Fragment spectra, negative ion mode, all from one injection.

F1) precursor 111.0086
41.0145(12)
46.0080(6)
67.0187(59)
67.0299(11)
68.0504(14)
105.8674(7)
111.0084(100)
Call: C5H3O3-; most likely C5H4O3 as [M-H]-. No structure assigned. Estimated probability 0.96. Elutes at 0.9 min. Energy setting: 35.
Possible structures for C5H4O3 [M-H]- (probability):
- 2-Furoic acid, O=C(O)c1ccco1 (0.16)
- 3-Furoic acid, O=C(O)c1ccoc1 (0.09)
- Itaconic anhydride, C=C1CC(=O)OC1=O (0.05)
- other (0.70)

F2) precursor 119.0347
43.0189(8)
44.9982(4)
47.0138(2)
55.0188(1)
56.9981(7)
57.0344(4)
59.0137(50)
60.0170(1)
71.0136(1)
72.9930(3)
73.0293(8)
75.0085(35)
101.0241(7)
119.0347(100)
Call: Main product ions: 75.0085 C2H3O3-, 59.0137 C2H3O2-, 43.0189 C2H3O-. Ion formula C4H7O4-; adduct and structure open. Estimated probability 1.00. Elutes at 0.9 min. Energy setting: 35.

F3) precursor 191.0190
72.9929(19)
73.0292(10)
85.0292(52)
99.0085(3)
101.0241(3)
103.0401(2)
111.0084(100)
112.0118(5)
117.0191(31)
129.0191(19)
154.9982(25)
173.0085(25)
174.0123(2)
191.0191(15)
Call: Ion formula C6H7O7-; adduct and structure open. This ion alone may not settle the call. Estimated probability 0.96. Elutes at 0.9 min. Energy setting: 35.

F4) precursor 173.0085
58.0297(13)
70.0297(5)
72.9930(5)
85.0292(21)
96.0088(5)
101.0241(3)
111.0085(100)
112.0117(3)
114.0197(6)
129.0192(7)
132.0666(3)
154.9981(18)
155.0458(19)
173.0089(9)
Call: Ion formula C6H5O6-; adduct and structure open. Possibly formed in the source. Estimated probability 1.00. Elutes at 0.9 min. Energy setting: 35.

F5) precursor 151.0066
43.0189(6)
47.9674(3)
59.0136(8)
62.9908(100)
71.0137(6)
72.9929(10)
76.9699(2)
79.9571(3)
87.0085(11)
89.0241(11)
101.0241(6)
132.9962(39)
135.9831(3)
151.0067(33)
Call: C4H7O4S-; most likely C4H8O4S as [M-H]-. No structure assigned. Likely class: Organooxygen compounds. Estimated probability 0.99. Elutes at 0.9 min. Energy setting: 35.
Possible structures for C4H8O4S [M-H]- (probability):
- 2-hydroxy-3-methylsulfinylpropanoic acid, C[S+]([O-])CC(O)C(=O)O (in silico) (0.20)
- 3-Hydroxy-3-(methyl-sulphinyl)-propanoic acid, C[S+]([O-])C(O)CC(=O)O (0.05)
- other (0.75)

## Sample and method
Instrument: Thermo Orbitrap Exploris 480
Study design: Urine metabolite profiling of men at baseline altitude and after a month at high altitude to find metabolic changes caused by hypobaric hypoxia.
Run type: pooled QC
This injection: chromatography: Reversed phase; ACQUITY UPLC HSS C18 (100 x 2.1mm,1.8um); material: Urine; sample source: Solvent Mixture
Project: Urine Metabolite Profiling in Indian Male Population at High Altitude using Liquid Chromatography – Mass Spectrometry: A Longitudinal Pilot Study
